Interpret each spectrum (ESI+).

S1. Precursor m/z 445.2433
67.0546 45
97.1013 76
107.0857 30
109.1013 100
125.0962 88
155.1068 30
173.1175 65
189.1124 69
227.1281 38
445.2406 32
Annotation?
Best ion formula, uncertain: C22H37O9+. Retention time: 5.3 min.
Annotated peaks: 67.0546 C5H7+; 97.1013 C7H13+; 107.0857 C8H11+; 109.1013 C8H13+; 155.1068 C9H15O2+; 173.1175 C9H17O3+; 189.1124 C9H17O4+; 227.1281 C12H19O4+; 445.2406 C22H37O9+ precursor

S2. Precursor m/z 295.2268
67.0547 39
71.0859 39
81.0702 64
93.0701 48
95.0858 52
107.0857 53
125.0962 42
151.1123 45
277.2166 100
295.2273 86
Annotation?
Composition C18H31O3+; not identified further. Retention time: 5.2 min.
Annotated peaks: 67.0547 C5H7+; 71.0859 C5H11+; 81.0702 C6H9+; 93.0701 C7H9+; 95.0858 C7H11+; 107.0857 C8H11+; 151.1123 C10H15O+; 277.2166 C18H29O2+ (H2O lost); 295.2273 C18H31O3+ precursor

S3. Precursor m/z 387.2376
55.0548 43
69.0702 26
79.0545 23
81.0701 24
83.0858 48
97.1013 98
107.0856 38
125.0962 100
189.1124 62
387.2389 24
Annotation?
Likely formula C20H34O7 ([M+H]+, ion C20H35O7+). Retention time: 5.3 min.
Annotated peaks: 55.0548 C4H7+; 69.0702 C5H9+; 79.0545 C6H7+; 81.0701 C6H9+; 83.0858 C6H11+; 97.1013 C7H13+; 107.0856 C8H11+; 189.1124 C9H17O4+; 387.2389 C20H35O7+ precursor
Ranked candidates for C20H34O7 [M+H]+: CCOC(=O)CCCCCCCC(=O)OC(=O)CCCCCCCC(=O)O (in silico) (0.14); none of these (0.86)

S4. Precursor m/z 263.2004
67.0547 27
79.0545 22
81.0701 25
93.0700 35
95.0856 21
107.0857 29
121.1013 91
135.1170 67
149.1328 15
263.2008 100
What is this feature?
Composition C17H27O2+; not identified further. Class: Fatty Acyls. Retention time: 5.1 min.
Annotated peaks: 67.0547 C5H7+; 79.0545 C6H7+; 81.0701 C6H9+; 93.0700 C7H9+; 95.0856 C7H11+; 107.0857 C8H11+; 135.1170 C10H15+; 149.1328 C11H17+; 263.2008 C17H27O2+ precursor

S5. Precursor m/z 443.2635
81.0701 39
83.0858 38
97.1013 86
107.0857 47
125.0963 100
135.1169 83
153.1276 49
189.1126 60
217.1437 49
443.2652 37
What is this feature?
Composition C23H39O8+; not identified further. Retention time: 5.1 min.
Annotated peaks: 81.0701 C6H9+; 83.0858 C6H11+; 97.1013 C7H13+; 107.0857 C8H11+; 135.1169 C10H15+; 153.1276 C10H17O+; 189.1126 C9H17O4+; 217.1437 C11H21O4+; 443.2652 C23H39O8+ precursor

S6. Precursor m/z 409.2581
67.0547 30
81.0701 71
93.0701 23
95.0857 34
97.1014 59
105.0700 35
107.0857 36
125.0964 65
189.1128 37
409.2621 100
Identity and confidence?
No annotation. Retention time: 5.1 min.

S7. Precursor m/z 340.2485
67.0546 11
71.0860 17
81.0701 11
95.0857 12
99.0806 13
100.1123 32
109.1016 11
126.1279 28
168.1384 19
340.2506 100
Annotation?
Composition C19H34NO4+; not identified further. Retention time: 5.3 min.
Annotated peaks: 67.0546 C5H7+; 71.0860 C5H11+; 81.0701 C6H9+; 95.0857 C7H11+; 99.0806 C6H11O+; 100.1123 C6H14N+; 109.1016 C8H13+; 126.1279 C8H16N+; 168.1384 C10H18NO+; 340.2506 C19H34NO4+ precursor

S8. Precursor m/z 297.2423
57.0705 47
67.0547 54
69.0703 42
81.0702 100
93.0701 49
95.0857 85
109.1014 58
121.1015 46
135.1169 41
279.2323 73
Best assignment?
Composition C18H33O3+; not identified further. Retention time: 5.1 min.
Annotated peaks: 57.0705 C4H9+; 67.0547 C5H7+; 69.0703 C5H9+; 81.0702 C6H9+; 93.0701 C7H9+; 95.0857 C7H11+; 109.1014 C8H13+; 135.1169 C10H15+; 279.2323 C18H31O2+ (H2O lost)

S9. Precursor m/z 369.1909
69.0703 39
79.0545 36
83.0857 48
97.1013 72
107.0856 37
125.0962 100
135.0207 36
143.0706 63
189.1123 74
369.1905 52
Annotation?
Best ion formula, uncertain: C19H29O7+. Retention time: 5.2 min.
Annotated peaks: 69.0703 C5H9+; 79.0545 C6H7+; 83.0857 C6H11+; 97.1013 C7H13+; 107.0856 C8H11+; 143.0706 C7H11O3+; 189.1123 C9H17O4+; 369.1905 C19H29O7+ precursor

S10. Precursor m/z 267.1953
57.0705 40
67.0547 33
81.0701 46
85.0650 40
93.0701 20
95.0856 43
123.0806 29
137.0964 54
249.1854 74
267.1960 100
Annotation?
Level 3: related to FA 18:3;O, with -C2H4 (-28.0313 Da). (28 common, 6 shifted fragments) Formula C16H26O3, [M+H]+. Likely change: C2H4 fewer (chain two carbons shorter). The scaffold is a hypothesis. Retention time: 5.3 min.
Annotated peaks: 57.0705 C4H9+; 67.0547 C5H7+; 81.0701 C6H9+; 85.0650 C5H9O+; 93.0701 C7H9+; 95.0856 C7H11+; 123.0806 C8H11O+; 137.0964 C9H13O+; 249.1854 C16H25O2+ (H2O lost); 267.1960 C16H27O3+ precursor

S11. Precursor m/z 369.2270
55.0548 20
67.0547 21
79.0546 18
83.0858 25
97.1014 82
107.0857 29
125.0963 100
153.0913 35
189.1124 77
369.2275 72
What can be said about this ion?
Composition C20H33O6+; not identified further. Retention time: 5.3 min.
Annotated peaks: 55.0548 C4H7+; 67.0547 C5H7+; 79.0546 C6H7+; 83.0858 C6H11+; 97.1014 C7H13+; 107.0857 C8H11+; 153.0913 C9H13O2+; 189.1124 C9H17O4+; 369.2275 C20H33O6+ precursor

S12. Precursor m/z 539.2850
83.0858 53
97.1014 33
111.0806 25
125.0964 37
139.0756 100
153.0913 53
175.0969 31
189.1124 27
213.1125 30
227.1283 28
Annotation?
Composition C28H43O10+; not identified further. Retention time: 5.2 min.
Annotated peaks: 83.0858 C6H11+; 97.1014 C7H13+; 111.0806 C7H11O+; 139.0756 C8H11O2+; 153.0913 C9H13O2+; 175.0969 C8H15O4+; 189.1124 C9H17O4+; 213.1125 C11H17O4+; 227.1283 C12H19O4+

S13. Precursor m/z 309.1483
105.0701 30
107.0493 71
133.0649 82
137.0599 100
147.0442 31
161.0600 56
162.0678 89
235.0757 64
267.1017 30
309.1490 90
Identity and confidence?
Composition C20H21O3+; not identified further. Retention time: 5.1 min.
Annotated peaks: 105.0701 C8H9+; 107.0493 C7H7O+; 133.0649 C9H9O+; 137.0599 C8H9O2+; 147.0442 C9H7O2+; 161.0600 C10H9O2+; 162.0678 C10H10O2+•; 235.0757 C16H11O2+ (C4H10O lost); 267.1017 C17H15O3+ (C3H6 lost); 309.1490 C20H21O3+ precursor

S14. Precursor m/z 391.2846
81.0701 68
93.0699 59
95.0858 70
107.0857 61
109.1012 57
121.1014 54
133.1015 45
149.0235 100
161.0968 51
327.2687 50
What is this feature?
Likely formula C24H38O4 ([M+H]+, ion C24H39O4+). Retention time: 5.1 min.
Annotated peaks: 81.0701 C6H9+; 93.0699 C7H9+; 95.0858 C7H11+; 107.0857 C8H11+; 109.1012 C8H13+; 133.1015 C10H13+; 149.0235 C8H5O3+; 161.0968 C11H13O+; 327.2687 C23H35O+ (CH2O2 + H2O lost)

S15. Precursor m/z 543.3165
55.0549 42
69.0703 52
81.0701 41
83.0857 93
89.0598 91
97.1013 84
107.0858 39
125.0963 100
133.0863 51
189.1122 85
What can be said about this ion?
Composition C28H47O10+; not identified further. Another ion of the same compound would help confirm this. Retention time: 5.3 min.
Annotated peaks: 55.0549 C4H7+; 69.0703 C5H9+; 81.0701 C6H9+; 83.0857 C6H11+; 89.0598 C4H9O2+; 97.1013 C7H13+; 107.0858 C8H11+; 133.0863 C6H13O3+; 189.1122 C9H17O4+

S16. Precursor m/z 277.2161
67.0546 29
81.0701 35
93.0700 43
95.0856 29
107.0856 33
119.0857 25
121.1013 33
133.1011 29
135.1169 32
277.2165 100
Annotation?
Composition C18H29O2+; not identified further. Retention time: 5.3 min.
Annotated peaks: 67.0546 C5H7+; 81.0701 C6H9+; 93.0700 C7H9+; 95.0856 C7H11+; 107.0856 C8H11+; 119.0857 C9H11+; 133.1011 C10H13+; 135.1169 C10H15+; 277.2165 C18H29O2+ precursor

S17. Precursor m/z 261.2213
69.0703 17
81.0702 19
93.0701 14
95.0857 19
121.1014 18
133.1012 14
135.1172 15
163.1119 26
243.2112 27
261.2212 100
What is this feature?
Composition C18H29O+; not identified further. Retention time: 5.2 min.
Annotated peaks: 69.0703 C5H9+; 81.0702 C6H9+; 93.0701 C7H9+; 95.0857 C7H11+; 133.1012 C10H13+; 135.1172 C10H15+; 163.1119 C11H15O+ (C7H14 lost); 243.2112 C18H27+ (H2O lost); 261.2212 C18H29O+ precursor

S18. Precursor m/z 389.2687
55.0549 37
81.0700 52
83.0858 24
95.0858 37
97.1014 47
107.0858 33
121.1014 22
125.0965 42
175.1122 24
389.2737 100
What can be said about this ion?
Unassigned. Retention time: 5.1 min.

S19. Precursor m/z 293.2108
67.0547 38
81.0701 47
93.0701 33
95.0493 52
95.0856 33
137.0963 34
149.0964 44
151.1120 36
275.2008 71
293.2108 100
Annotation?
Composition C18H29O3+; not identified further. Retention time: 5.2 min.
Annotated peaks: 67.0547 C5H7+; 81.0701 C6H9+; 93.0701 C7H9+; 95.0493 C6H7O+; 95.0856 C7H11+; 137.0963 C9H13O+; 149.0964 C10H13O+; 151.1120 C10H15O+; 275.2008 C18H27O2+ (H2O lost); 293.2108 C18H29O3+ precursor

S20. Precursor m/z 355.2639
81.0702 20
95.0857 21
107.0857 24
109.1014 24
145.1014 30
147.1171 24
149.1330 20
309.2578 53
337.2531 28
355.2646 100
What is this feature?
Composition C24H35O2+; not identified further. Class: Steroids and steroid derivatives. Retention time: 5.2 min.
Annotated peaks: 81.0702 C6H9+; 95.0857 C7H11+; 107.0857 C8H11+; 109.1014 C8H13+; 145.1014 C11H13+; 147.1171 C11H15+; 149.1330 C11H17+; 309.2578 C23H33+ (CH2O2 lost); 337.2531 C24H33O+ (H2O lost); 355.2646 C24H35O2+ precursor

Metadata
Source: Homo sapiens
Instrument: Q Exactive
Study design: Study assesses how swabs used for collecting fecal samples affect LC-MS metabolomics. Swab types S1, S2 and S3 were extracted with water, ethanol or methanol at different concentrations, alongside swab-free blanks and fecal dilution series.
Extract: 90% ethanol
Material: feces
Method: C18 RP-UHPLC Q Exactive positive
Swab type: S3
Data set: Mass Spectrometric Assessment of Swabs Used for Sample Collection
Tags: Swab, metabolomics, GNPS, feces
MassIVE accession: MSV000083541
